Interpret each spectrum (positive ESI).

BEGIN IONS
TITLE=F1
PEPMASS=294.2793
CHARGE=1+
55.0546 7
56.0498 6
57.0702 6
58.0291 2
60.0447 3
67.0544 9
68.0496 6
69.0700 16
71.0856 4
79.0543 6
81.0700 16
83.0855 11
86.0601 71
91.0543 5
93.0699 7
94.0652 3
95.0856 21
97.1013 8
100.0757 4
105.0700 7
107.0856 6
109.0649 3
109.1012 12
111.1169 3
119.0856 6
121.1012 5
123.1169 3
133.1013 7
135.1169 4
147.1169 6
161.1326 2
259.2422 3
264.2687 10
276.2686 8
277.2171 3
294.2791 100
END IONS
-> The ion is C19H36NO+. Confidence 0.99. Eluted at 365 s.
Annotated peaks: m/z 294.2791 C19H36NO+ (precursor); m/z 276.2686 C19H34N+; m/z 264.2687 C18H34N+; m/z 259.2422 C19H31+; m/z 147.1169 C11H15+; m/z 135.1169 C10H15+; m/z 133.1013 C10H13+; m/z 123.1169 C9H15+; m/z 121.1012 C9H13+; m/z 119.0856 C9H11+; m/z 111.1169 C8H15+; m/z 109.1012 C8H13+; m/z 107.0856 C8H11+; m/z 105.0700 C8H9+; m/z 100.0757 C5H10NO+; m/z 97.1013 C7H13+; m/z 95.0856 C7H11+; m/z 94.0652 C6H8N+; m/z 93.0699 C7H9+; m/z 91.0543 C7H7+; m/z 86.0601 C4H8NO+; m/z 83.0855 C6H11+; m/z 81.0700 C6H9+; m/z 79.0543 C6H7+; m/z 71.0856 C5H11+; m/z 69.0700 C5H9+; m/z 68.0496 C4H6N+; m/z 67.0544 C5H7+; m/z 57.0702 C4H9+; m/z 56.0498 C3H6N+; m/z 55.0546 C4H7+

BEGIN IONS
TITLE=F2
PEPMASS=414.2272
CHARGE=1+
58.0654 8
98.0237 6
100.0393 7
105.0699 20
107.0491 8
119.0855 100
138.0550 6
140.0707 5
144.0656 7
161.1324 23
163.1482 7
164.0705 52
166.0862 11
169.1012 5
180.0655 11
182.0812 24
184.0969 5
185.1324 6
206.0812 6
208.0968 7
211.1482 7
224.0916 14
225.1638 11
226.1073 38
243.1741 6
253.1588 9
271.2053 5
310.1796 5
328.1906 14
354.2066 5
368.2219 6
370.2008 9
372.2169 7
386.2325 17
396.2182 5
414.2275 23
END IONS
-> The ion is C24H32NO5+. Confidence 0.98. Eluted at 355 s.
Annotated peaks: m/z 414.2275 C24H32NO5+ (precursor); m/z 396.2182 C24H30NO4+; m/z 386.2325 C23H32NO4+; m/z 372.2169 C22H30NO4+; m/z 370.2008 C22H28NO4+; m/z 368.2219 C23H30NO3+; m/z 354.2066 C22H28NO3+; m/z 328.1906 C20H26NO3+; m/z 310.1796 C20H24NO2+; m/z 271.2053 C19H27O+; m/z 253.1588 C18H21O+; m/z 243.1741 C17H23O+; m/z 226.1073 C11H16NO4+; m/z 225.1638 C17H21+; m/z 224.0916 C11H14NO4+; m/z 211.1482 C16H19+; m/z 208.0968 C11H14NO3+; m/z 206.0812 C11H12NO3+; m/z 185.1324 C14H17+; m/z 184.0969 C9H14NO3+; m/z 182.0812 C9H12NO3+; m/z 180.0655 C9H10NO3+; m/z 169.1012 C13H13+; m/z 166.0862 C9H12NO2+; m/z 164.0705 C9H10NO2+; m/z 163.1482 C12H19+; m/z 161.1324 C12H17+; m/z 144.0656 C6H10NO3+; m/z 140.0707 C7H10NO2+; m/z 138.0550 C7H8NO2+; m/z 119.0855 C9H11+; m/z 107.0491 C7H7O+; m/z 105.0699 C8H9+; m/z 100.0393 C4H6NO2+; m/z 98.0237 C4H4NO2+; m/z 58.0654 C3H8N+

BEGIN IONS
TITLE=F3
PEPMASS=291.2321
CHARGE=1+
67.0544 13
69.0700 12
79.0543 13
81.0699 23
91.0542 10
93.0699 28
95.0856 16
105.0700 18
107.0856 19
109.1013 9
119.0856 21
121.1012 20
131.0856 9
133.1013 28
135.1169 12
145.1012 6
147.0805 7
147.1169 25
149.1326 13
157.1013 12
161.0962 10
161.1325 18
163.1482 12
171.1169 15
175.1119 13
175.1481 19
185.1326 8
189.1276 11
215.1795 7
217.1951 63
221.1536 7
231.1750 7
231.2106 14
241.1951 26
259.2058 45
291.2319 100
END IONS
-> The ion is C19H31O2+. Confidence 1.00. Eluted at 366 s.
Annotated peaks: m/z 291.2319 C19H31O2+ (precursor); m/z 259.2058 C18H27O+; m/z 241.1951 C18H25+; m/z 231.2106 C17H27+; m/z 231.1750 C16H23O+; m/z 221.1536 C14H21O2+; m/z 217.1951 C16H25+; m/z 215.1795 C16H23+; m/z 189.1276 C13H17O+; m/z 175.1481 C13H19+; m/z 175.1119 C12H15O+; m/z 163.1482 C12H19+; m/z 161.1325 C12H17+; m/z 161.0962 C11H13O+; m/z 157.1013 C12H13+; m/z 149.1326 C11H17+; m/z 147.1169 C11H15+; m/z 147.0805 C10H11O+; m/z 145.1012 C11H13+; m/z 135.1169 C10H15+; m/z 133.1013 C10H13+; m/z 131.0856 C10H11+; m/z 121.1012 C9H13+; m/z 119.0856 C9H11+; m/z 109.1013 C8H13+; m/z 107.0856 C8H11+; m/z 105.0700 C8H9+; m/z 95.0856 C7H11+; m/z 93.0699 C7H9+; m/z 91.0542 C7H7+; m/z 81.0699 C6H9+; m/z 79.0543 C6H7+; m/z 69.0700 C5H9+; m/z 67.0544 C5H7+

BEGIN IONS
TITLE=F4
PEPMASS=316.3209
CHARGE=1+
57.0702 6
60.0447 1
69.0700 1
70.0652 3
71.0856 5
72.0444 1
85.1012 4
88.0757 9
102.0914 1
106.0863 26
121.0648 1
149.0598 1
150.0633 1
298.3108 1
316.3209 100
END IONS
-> The ion is C19H42NO2+. Confidence 1.00. Eluted at 362 s.
Annotated peaks: m/z 316.3209 C19H42NO2+ (precursor); m/z 85.1012 C6H13+; m/z 71.0856 C5H11+; m/z 57.0702 C4H9+

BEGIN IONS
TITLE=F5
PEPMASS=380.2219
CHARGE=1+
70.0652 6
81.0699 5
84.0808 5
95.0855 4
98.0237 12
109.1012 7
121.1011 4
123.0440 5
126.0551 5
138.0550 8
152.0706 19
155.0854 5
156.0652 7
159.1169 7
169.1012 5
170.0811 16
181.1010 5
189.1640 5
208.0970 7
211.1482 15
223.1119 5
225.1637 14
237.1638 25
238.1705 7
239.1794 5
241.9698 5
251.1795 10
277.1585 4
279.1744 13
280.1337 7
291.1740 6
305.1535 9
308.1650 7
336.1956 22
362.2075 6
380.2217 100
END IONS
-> Best ion formula, uncertain: C24H30NO3+. Confidence 0.56. Eluted at 357 s.
Annotated peaks: m/z 380.2217 C24H30NO3+ (precursor); m/z 336.1956 C22H26NO2+; m/z 308.1650 C20H22NO2+; m/z 305.1535 C21H21O2+; m/z 291.1740 C21H23O+; m/z 280.1337 C18H18NO2+; m/z 279.1744 C20H23O+; m/z 277.1585 C20H21O+; m/z 251.1795 C19H23+; m/z 239.1794 C18H23+; m/z 237.1638 C18H21+; m/z 225.1637 C17H21+; m/z 223.1119 C16H15O+; m/z 211.1482 C16H19+; m/z 208.0970 C11H14NO3+; m/z 189.1640 C14H21+; m/z 181.1010 C14H13+; m/z 170.0811 C8H12NO3+; m/z 169.1012 C13H13+; m/z 159.1169 C12H15+; m/z 156.0652 C7H10NO3+; m/z 155.0854 C12H11+; m/z 152.0706 C8H10NO2+; m/z 138.0550 C7H8NO2+; m/z 126.0551 C6H8NO2+; m/z 123.0440 C7H7O2+; m/z 121.1011 C9H13+; m/z 109.1012 C8H13+; m/z 98.0237 C4H4NO2+; m/z 95.0855 C7H11+; m/z 84.0808 C5H10N+; m/z 81.0699 C6H9+; m/z 70.0652 C4H8N+

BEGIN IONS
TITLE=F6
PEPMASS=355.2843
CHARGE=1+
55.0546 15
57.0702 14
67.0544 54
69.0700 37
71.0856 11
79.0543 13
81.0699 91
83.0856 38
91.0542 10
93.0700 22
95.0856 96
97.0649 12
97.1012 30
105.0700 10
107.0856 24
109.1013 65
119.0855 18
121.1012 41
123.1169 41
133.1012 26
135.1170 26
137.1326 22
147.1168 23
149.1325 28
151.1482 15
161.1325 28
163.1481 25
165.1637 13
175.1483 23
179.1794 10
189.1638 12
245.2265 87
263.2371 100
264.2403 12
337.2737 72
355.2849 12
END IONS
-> The ion is C21H39O4+. Confidence 1.00. Eluted at 362 s.
Annotated peaks: m/z 355.2849 C21H39O4+ (precursor); m/z 337.2737 C21H37O3+; m/z 263.2371 C18H31O+; m/z 245.2265 C18H29+; m/z 189.1638 C14H21+; m/z 179.1794 C13H23+; m/z 175.1483 C13H19+; m/z 165.1637 C12H21+; m/z 163.1481 C12H19+; m/z 161.1325 C12H17+; m/z 151.1482 C11H19+; m/z 149.1325 C11H17+; m/z 147.1168 C11H15+; m/z 137.1326 C10H17+; m/z 135.1170 C10H15+; m/z 133.1012 C10H13+; m/z 123.1169 C9H15+; m/z 121.1012 C9H13+; m/z 119.0855 C9H11+; m/z 109.1013 C8H13+; m/z 107.0856 C8H11+; m/z 105.0700 C8H9+; m/z 97.1012 C7H13+; m/z 97.0649 C6H9O+; m/z 95.0856 C7H11+; m/z 93.0700 C7H9+; m/z 91.0542 C7H7+; m/z 83.0856 C6H11+; m/z 81.0699 C6H9+; m/z 79.0543 C6H7+; m/z 71.0856 C5H11+; m/z 69.0700 C5H9+; m/z 67.0544 C5H7+; m/z 57.0702 C4H9+; m/z 55.0546 C4H7+

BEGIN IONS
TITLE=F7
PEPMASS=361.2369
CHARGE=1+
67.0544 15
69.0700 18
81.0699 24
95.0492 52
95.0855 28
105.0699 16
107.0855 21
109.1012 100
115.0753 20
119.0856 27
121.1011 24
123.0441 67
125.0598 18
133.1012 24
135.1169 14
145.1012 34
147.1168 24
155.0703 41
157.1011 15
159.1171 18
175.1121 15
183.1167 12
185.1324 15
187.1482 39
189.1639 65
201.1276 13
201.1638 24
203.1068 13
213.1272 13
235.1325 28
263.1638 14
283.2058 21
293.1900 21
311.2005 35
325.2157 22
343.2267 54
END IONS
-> The ion is C22H33O4+. Class: Prenol lipids. Confidence 1.00. Eluted at 356 s.
Annotated peaks: m/z 343.2267 C22H31O3+; m/z 325.2157 C22H29O2+; m/z 311.2005 C21H27O2+; m/z 293.1900 C21H25O+; m/z 283.2058 C20H27O+; m/z 263.1638 C16H23O3+; m/z 235.1325 C14H19O3+; m/z 213.1272 C15H17O+; m/z 203.1068 C13H15O2+; m/z 201.1638 C15H21+; m/z 201.1276 C14H17O+; m/z 189.1639 C14H21+; m/z 187.1482 C14H19+; m/z 185.1324 C14H17+; m/z 183.1167 C14H15+; m/z 175.1121 C12H15O+; m/z 159.1171 C12H15+; m/z 157.1011 C12H13+; m/z 155.0703 C8H11O3+; m/z 147.1168 C11H15+; m/z 145.1012 C11H13+; m/z 135.1169 C10H15+; m/z 133.1012 C10H13+; m/z 125.0598 C7H9O2+; m/z 123.0441 C7H7O2+; m/z 121.1011 C9H13+; m/z 119.0856 C9H11+; m/z 115.0753 C6H11O2+; m/z 109.1012 C8H13+; m/z 107.0855 C8H11+; m/z 105.0699 C8H9+; m/z 95.0855 C7H11+; m/z 95.0492 C6H7O+; m/z 81.0699 C6H9+; m/z 69.0700 C5H9+; m/z 67.0544 C5H7+

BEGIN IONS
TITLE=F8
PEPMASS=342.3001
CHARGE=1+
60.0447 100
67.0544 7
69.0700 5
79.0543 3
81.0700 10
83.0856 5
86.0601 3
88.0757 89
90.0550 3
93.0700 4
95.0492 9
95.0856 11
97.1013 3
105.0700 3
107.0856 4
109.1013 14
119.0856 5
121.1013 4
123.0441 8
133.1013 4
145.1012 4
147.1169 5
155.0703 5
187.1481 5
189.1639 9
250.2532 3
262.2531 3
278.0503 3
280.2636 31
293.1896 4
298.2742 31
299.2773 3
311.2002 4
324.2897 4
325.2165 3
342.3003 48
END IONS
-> Best ion formula, uncertain: C20H40NO3+. Confidence 0.81. Eluted at 364 s.
Annotated peaks: m/z 342.3003 C20H40NO3+ (precursor); m/z 298.2742 C18H36NO2+; m/z 280.2636 C18H34NO+; m/z 187.1481 C14H19+; m/z 155.0703 C8H11O3+; m/z 147.1169 C11H15+; m/z 145.1012 C11H13+; m/z 133.1013 C10H13+; m/z 123.0441 C7H7O2+; m/z 119.0856 C9H11+; m/z 109.1013 C8H13+; m/z 95.0856 C7H11+; m/z 95.0492 C6H7O+; m/z 88.0757 C4H10NO+; m/z 83.0856 C6H11+; m/z 81.0700 C6H9+; m/z 69.0700 C5H9+; m/z 67.0544 C5H7+; m/z 60.0447 C2H6NO+

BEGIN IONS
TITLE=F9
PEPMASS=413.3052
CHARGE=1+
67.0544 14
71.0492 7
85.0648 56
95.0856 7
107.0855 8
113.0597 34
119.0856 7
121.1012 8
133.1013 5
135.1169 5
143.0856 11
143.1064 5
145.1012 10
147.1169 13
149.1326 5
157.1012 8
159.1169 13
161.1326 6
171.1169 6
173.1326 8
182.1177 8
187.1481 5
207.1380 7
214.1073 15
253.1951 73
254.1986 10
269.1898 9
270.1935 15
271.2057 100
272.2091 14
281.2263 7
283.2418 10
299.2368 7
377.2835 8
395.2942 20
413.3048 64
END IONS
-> The ion is C27H41O3+. Confidence 1.00. Eluted at 366 s.
Annotated peaks: m/z 413.3048 C27H41O3+ (precursor); m/z 395.2942 C27H39O2+; m/z 377.2835 C27H37O+; m/z 299.2368 C21H31O+; m/z 283.2418 C21H31+; m/z 281.2263 C21H29+; m/z 271.2057 C19H27O+; m/z 269.1898 C19H25O+; m/z 253.1951 C19H25+; m/z 207.1380 C13H19O2+; m/z 187.1481 C14H19+; m/z 173.1326 C13H17+; m/z 171.1169 C13H15+; m/z 161.1326 C12H17+; m/z 159.1169 C12H15+; m/z 157.1012 C12H13+; m/z 149.1326 C11H17+; m/z 147.1169 C11H15+; m/z 145.1012 C11H13+; m/z 143.1064 C8H15O2+; m/z 143.0856 C11H11+; m/z 135.1169 C10H15+; m/z 133.1013 C10H13+; m/z 121.1012 C9H13+; m/z 119.0856 C9H11+; m/z 113.0597 C6H9O2+; m/z 107.0855 C8H11+; m/z 95.0856 C7H11+; m/z 85.0648 C5H9O+; m/z 71.0492 C4H7O+; m/z 67.0544 C5H7+

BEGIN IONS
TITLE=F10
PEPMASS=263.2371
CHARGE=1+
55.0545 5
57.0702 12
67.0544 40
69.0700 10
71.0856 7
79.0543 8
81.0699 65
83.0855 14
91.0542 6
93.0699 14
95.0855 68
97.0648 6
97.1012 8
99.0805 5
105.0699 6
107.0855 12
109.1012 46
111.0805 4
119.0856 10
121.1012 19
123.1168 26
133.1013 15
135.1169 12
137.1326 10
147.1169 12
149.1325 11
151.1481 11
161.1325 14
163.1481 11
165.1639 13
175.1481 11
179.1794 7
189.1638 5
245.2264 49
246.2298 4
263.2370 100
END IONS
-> The ion is C18H31O+. Class: Fatty Acyls. Confidence 1.00. Eluted at 362 s.
Annotated peaks: m/z 263.2370 C18H31O+ (precursor); m/z 245.2264 C18H29+; m/z 189.1638 C14H21+; m/z 179.1794 C13H23+; m/z 175.1481 C13H19+; m/z 165.1639 C12H21+; m/z 163.1481 C12H19+; m/z 161.1325 C12H17+; m/z 151.1481 C11H19+; m/z 149.1325 C11H17+; m/z 147.1169 C11H15+; m/z 137.1326 C10H17+; m/z 135.1169 C10H15+; m/z 133.1013 C10H13+; m/z 123.1168 C9H15+; m/z 121.1012 C9H13+; m/z 119.0856 C9H11+; m/z 111.0805 C7H11O+; m/z 109.1012 C8H13+; m/z 107.0855 C8H11+; m/z 105.0699 C8H9+; m/z 99.0805 C6H11O+; m/z 97.1012 C7H13+; m/z 97.0648 C6H9O+; m/z 95.0855 C7H11+; m/z 93.0699 C7H9+; m/z 91.0542 C7H7+; m/z 83.0855 C6H11+; m/z 81.0699 C6H9+; m/z 79.0543 C6H7+; m/z 71.0856 C5H11+; m/z 69.0700 C5H9+; m/z 67.0544 C5H7+; m/z 57.0702 C4H9+; m/z 55.0545 C4H7+

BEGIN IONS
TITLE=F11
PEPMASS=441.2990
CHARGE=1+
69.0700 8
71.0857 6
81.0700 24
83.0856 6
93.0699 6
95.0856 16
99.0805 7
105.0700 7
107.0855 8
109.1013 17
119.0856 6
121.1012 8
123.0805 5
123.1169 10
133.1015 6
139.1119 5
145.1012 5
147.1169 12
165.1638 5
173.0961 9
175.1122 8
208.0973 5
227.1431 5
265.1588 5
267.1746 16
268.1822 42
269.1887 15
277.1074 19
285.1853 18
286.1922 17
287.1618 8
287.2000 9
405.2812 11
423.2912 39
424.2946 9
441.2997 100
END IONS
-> The ion is C28H41O4+. Class: Steroids and steroid derivatives. Confidence 0.99. Eluted at 350 s.
Annotated peaks: m/z 441.2997 C28H41O4+ (precursor); m/z 423.2912 C28H39O3+; m/z 287.2000 C19H27O2+; m/z 286.1922 C19H26O2+•; m/z 285.1853 C19H25O2+; m/z 268.1822 C19H24O+•; m/z 267.1746 C19H23O+; m/z 265.1588 C19H21O+; m/z 227.1431 C16H19O+; m/z 175.1122 C12H15O+; m/z 173.0961 C12H13O+; m/z 165.1638 C12H21+; m/z 147.1169 C11H15+; m/z 145.1012 C11H13+; m/z 139.1119 C9H15O+; m/z 133.1015 C10H13+; m/z 123.1169 C9H15+; m/z 123.0805 C8H11O+; m/z 121.1012 C9H13+; m/z 119.0856 C9H11+; m/z 109.1013 C8H13+; m/z 107.0855 C8H11+; m/z 105.0700 C8H9+; m/z 99.0805 C6H11O+; m/z 95.0856 C7H11+; m/z 93.0699 C7H9+; m/z 83.0856 C6H11+; m/z 81.0700 C6H9+; m/z 71.0857 C5H11+; m/z 69.0700 C5H9+

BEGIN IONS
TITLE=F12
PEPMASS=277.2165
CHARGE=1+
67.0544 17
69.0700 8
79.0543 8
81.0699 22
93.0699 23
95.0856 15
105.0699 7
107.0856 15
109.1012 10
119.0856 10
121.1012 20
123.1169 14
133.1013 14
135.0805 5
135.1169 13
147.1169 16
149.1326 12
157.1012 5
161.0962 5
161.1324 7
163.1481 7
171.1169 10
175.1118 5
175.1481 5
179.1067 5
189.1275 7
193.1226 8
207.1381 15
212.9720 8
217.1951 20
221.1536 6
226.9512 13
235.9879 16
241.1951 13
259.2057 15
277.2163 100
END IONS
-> The ion is C18H29O2+. Class: Fatty Acyls. Confidence 1.00. Eluted at 366 s.
Annotated peaks: m/z 277.2163 C18H29O2+ (precursor); m/z 259.2057 C18H27O+; m/z 241.1951 C18H25+; m/z 221.1536 C14H21O2+; m/z 217.1951 C16H25+; m/z 207.1381 C13H19O2+; m/z 193.1226 C12H17O2+; m/z 189.1275 C13H17O+; m/z 179.1067 C11H15O2+; m/z 175.1481 C13H19+; m/z 175.1118 C12H15O+; m/z 163.1481 C12H19+; m/z 161.1324 C12H17+; m/z 161.0962 C11H13O+; m/z 149.1326 C11H17+; m/z 147.1169 C11H15+; m/z 135.1169 C10H15+; m/z 135.0805 C9H11O+; m/z 133.1013 C10H13+; m/z 123.1169 C9H15+; m/z 121.1012 C9H13+; m/z 119.0856 C9H11+; m/z 109.1012 C8H13+; m/z 107.0856 C8H11+; m/z 105.0699 C8H9+; m/z 95.0856 C7H11+; m/z 93.0699 C7H9+; m/z 81.0699 C6H9+; m/z 79.0543 C6H7+; m/z 69.0700 C5H9+; m/z 67.0544 C5H7+

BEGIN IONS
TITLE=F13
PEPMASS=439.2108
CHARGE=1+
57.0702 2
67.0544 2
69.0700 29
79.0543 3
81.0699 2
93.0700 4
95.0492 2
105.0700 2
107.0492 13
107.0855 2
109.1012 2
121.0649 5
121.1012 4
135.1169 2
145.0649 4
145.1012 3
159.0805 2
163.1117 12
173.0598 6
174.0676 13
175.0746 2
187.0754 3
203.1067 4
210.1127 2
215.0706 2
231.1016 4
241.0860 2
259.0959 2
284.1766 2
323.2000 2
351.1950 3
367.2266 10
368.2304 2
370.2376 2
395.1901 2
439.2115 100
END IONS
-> Ion C26H31O6+, likely [M+H]+ of C26H30O6; structure open. Confidence 0.91. Eluted at 354 s.
Annotated peaks: m/z 439.2115 C26H31O6+ (precursor); m/z 367.2266 C24H31O3+; m/z 351.1950 C23H27O3+; m/z 323.2000 C22H27O2+; m/z 259.0959 C15H15O4+; m/z 241.0860 C15H13O3+; m/z 231.1016 C14H15O3+; m/z 215.0706 C13H11O3+; m/z 203.1067 C13H15O2+; m/z 187.0754 C12H11O2+; m/z 175.0746 C11H11O2+; m/z 174.0676 C11H10O2+•; m/z 173.0598 C11H9O2+; m/z 163.1117 C11H15O+; m/z 159.0805 C11H11O+; m/z 145.1012 C11H13+; m/z 145.0649 C10H9O+; m/z 135.1169 C10H15+; m/z 121.1012 C9H13+; m/z 121.0649 C8H9O+; m/z 109.1012 C8H13+; m/z 107.0855 C8H11+; m/z 107.0492 C7H7O+; m/z 105.0700 C8H9+; m/z 95.0492 C6H7O+; m/z 93.0700 C7H9+; m/z 81.0699 C6H9+; m/z 79.0543 C6H7+; m/z 69.0700 C5H9+; m/z 67.0544 C5H7+; m/z 57.0702 C4H9+
Candidates for C26H30O6 [M+H]+, with the chance of each: CCC(C)C=CC=CC=CC(=O)C=C(O)C1=C2CC3=C(COC(C)C3)C(=O)C2(C)OC1=O (in silico) 10%; none of these 90%

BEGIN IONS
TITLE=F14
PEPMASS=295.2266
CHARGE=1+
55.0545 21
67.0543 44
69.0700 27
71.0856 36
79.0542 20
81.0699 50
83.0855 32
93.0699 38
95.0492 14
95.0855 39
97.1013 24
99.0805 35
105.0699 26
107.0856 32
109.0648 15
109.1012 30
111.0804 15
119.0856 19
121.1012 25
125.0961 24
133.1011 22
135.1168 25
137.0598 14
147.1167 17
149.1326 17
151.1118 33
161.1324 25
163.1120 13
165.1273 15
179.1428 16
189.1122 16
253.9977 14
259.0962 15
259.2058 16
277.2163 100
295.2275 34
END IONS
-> The ion is C18H31O3+. Confidence 1.00. Eluted at 356 s.
Annotated peaks: m/z 295.2275 C18H31O3+ (precursor); m/z 277.2163 C18H29O2+; m/z 259.2058 C18H27O+; m/z 179.1428 C12H19O+; m/z 165.1273 C11H17O+; m/z 163.1120 C11H15O+; m/z 161.1324 C12H17+; m/z 151.1118 C10H15O+; m/z 149.1326 C11H17+; m/z 147.1167 C11H15+; m/z 137.0598 C8H9O2+; m/z 135.1168 C10H15+; m/z 133.1011 C10H13+; m/z 125.0961 C8H13O+; m/z 121.1012 C9H13+; m/z 119.0856 C9H11+; m/z 111.0804 C7H11O+; m/z 109.1012 C8H13+; m/z 109.0648 C7H9O+; m/z 107.0856 C8H11+; m/z 105.0699 C8H9+; m/z 99.0805 C6H11O+; m/z 97.1013 C7H13+; m/z 95.0855 C7H11+; m/z 95.0492 C6H7O+; m/z 93.0699 C7H9+; m/z 83.0855 C6H11+; m/z 81.0699 C6H9+; m/z 79.0542 C6H7+; m/z 71.0856 C5H11+; m/z 69.0700 C5H9+; m/z 67.0543 C5H7+; m/z 55.0545 C4H7+

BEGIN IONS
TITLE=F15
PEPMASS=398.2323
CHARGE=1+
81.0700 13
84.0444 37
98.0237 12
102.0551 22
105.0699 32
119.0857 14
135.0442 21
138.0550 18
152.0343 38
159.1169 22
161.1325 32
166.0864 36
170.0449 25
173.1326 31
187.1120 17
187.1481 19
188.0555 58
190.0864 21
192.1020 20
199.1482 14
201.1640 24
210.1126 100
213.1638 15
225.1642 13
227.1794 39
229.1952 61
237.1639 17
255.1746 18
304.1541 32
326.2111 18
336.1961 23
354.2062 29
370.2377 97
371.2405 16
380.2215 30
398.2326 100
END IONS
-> Ion C24H32NO4+, likely [M+H]+ of C24H31NO4; structure open. Confidence 0.96. Eluted at 353 s.
Annotated peaks: m/z 398.2326 C24H32NO4+ (precursor); m/z 380.2215 C24H30NO3+; m/z 370.2377 C23H32NO3+; m/z 354.2062 C22H28NO3+; m/z 336.1961 C22H26NO2+; m/z 326.2111 C21H28NO2+; m/z 304.1541 C17H22NO4+; m/z 255.1746 C18H23O+; m/z 237.1639 C18H21+; m/z 229.1952 C17H25+; m/z 227.1794 C17H23+; m/z 225.1642 C17H21+; m/z 213.1638 C16H21+; m/z 210.1126 C11H16NO3+; m/z 201.1640 C15H21+; m/z 199.1482 C15H19+; m/z 192.1020 C11H14NO2+; m/z 190.0864 C11H12NO2+; m/z 187.1481 C14H19+; m/z 187.1120 C13H15O+; m/z 173.1326 C13H17+; m/z 170.0449 C7H8NO4+; m/z 166.0864 C9H12NO2+; m/z 161.1325 C12H17+; m/z 159.1169 C12H15+; m/z 152.0343 C7H6NO3+; m/z 138.0550 C7H8NO2+; m/z 135.0442 C8H7O2+; m/z 119.0857 C9H11+; m/z 105.0699 C8H9+; m/z 102.0551 C4H8NO2+; m/z 98.0237 C4H4NO2+; m/z 84.0444 C4H6NO+; m/z 81.0700 C6H9+
Candidates for C24H31NO4 [M+H]+, with the chance of each: Altercrasin E, CC=CC1C=C2C=CC3CC(C)CCC3C2(C)C(=O)C12C(=O)NC(C(C)O)C2=O 10%; CC=CC=CC1C=CC2CC(C)C=CC2C1(C)C(O)=C1C(=O)NC(C(C)O)C1=O (in silico) 10%; none of these 80%

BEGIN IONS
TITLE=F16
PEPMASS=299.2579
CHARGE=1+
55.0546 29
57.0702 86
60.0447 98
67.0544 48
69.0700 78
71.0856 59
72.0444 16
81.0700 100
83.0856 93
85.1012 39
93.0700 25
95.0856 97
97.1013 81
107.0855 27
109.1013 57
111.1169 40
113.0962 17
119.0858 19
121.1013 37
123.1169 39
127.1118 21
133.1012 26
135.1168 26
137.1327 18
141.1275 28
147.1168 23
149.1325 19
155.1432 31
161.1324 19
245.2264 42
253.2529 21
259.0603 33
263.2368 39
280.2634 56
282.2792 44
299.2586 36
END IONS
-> The ion is C18H35O3+. Confidence 1.00. Eluted at 364 s.
Annotated peaks: m/z 299.2586 C18H35O3+ (precursor); m/z 263.2368 C18H31O+; m/z 253.2529 C17H33O+; m/z 245.2264 C18H29+; m/z 161.1324 C12H17+; m/z 155.1432 C10H19O+; m/z 149.1325 C11H17+; m/z 147.1168 C11H15+; m/z 141.1275 C9H17O+; m/z 137.1327 C10H17+; m/z 135.1168 C10H15+; m/z 133.1012 C10H13+; m/z 127.1118 C8H15O+; m/z 123.1169 C9H15+; m/z 121.1013 C9H13+; m/z 119.0858 C9H11+; m/z 113.0962 C7H13O+; m/z 111.1169 C8H15+; m/z 109.1013 C8H13+; m/z 107.0855 C8H11+; m/z 97.1013 C7H13+; m/z 95.0856 C7H11+; m/z 93.0700 C7H9+; m/z 85.1012 C6H13+; m/z 83.0856 C6H11+; m/z 81.0700 C6H9+; m/z 71.0856 C5H11+; m/z 69.0700 C5H9+; m/z 67.0544 C5H7+; m/z 57.0702 C4H9+; m/z 55.0546 C4H7+

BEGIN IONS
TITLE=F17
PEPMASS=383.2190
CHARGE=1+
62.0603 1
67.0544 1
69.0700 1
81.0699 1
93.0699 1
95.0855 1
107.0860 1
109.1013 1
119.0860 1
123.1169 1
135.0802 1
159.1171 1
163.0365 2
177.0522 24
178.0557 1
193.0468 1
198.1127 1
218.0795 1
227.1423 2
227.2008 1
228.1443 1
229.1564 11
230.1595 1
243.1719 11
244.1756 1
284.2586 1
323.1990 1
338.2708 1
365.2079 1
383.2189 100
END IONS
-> Ion C22H32NaO4+, likely [M+Na]+ of C22H32O4; structure open. Confidence 0.97. Eluted at 359 s.
Annotated peaks: m/z 383.2189 C22H32NaO4+ (precursor); m/z 365.2079 C22H30NaO3+; m/z 243.1719 C15H24NaO+; m/z 229.1564 C14H22NaO+; m/z 227.1423 C16H19O+; m/z 177.0522 C8H10NaO3+; m/z 163.0365 C7H8NaO3+; m/z 95.0855 C7H11+; m/z 81.0699 C6H9+
Candidates for C22H32O4 [M+Na]+, with the chance of each: BCA 5, COC1CCC(=O)C(CC2C(C(C)=CCC=C(C)C)=CCC2(C)O)=C1O 8%; Tricycloalternarene 10b, COC1CCC2=C(CC3C(C(C)CCC=C(C)CO)=CCC3(C)O2)C1=O 6%; none of these 86%

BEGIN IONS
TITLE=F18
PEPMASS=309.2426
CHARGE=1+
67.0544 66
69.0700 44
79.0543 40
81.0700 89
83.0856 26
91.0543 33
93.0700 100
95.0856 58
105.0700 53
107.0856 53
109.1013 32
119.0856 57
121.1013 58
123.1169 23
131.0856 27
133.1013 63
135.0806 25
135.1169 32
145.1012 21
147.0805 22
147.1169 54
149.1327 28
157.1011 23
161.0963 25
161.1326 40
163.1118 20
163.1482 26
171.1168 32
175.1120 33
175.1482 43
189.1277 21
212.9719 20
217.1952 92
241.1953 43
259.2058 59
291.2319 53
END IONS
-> The ion is C19H33O3+. Confidence 1.00. Eluted at 365 s.
Annotated peaks: m/z 291.2319 C19H31O2+; m/z 259.2058 C18H27O+; m/z 241.1953 C18H25+; m/z 217.1952 C16H25+; m/z 175.1482 C13H19+; m/z 163.1482 C12H19+; m/z 163.1118 C11H15O+; m/z 161.1326 C12H17+; m/z 161.0963 C11H13O+; m/z 157.1011 C12H13+; m/z 149.1327 C11H17+; m/z 147.1169 C11H15+; m/z 147.0805 C10H11O+; m/z 145.1012 C11H13+; m/z 135.1169 C10H15+; m/z 135.0806 C9H11O+; m/z 133.1013 C10H13+; m/z 131.0856 C10H11+; m/z 123.1169 C9H15+; m/z 121.1013 C9H13+; m/z 119.0856 C9H11+; m/z 109.1013 C8H13+; m/z 107.0856 C8H11+; m/z 105.0700 C8H9+; m/z 95.0856 C7H11+; m/z 93.0700 C7H9+; m/z 91.0543 C7H7+; m/z 83.0856 C6H11+; m/z 81.0700 C6H9+; m/z 79.0543 C6H7+; m/z 69.0700 C5H9+; m/z 67.0544 C5H7+

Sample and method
Source: Alternaria
Instrument: Q Exactive
This injection: extract: ethyl acetate; method: C18 reverse phase, positive ESI, Q Exactive; material: fungal culture extract; time: 3 weeks
Project: Chemical and Genetic Fungal Diversity
Tags: LCMS, ALTERNARIA
Accession: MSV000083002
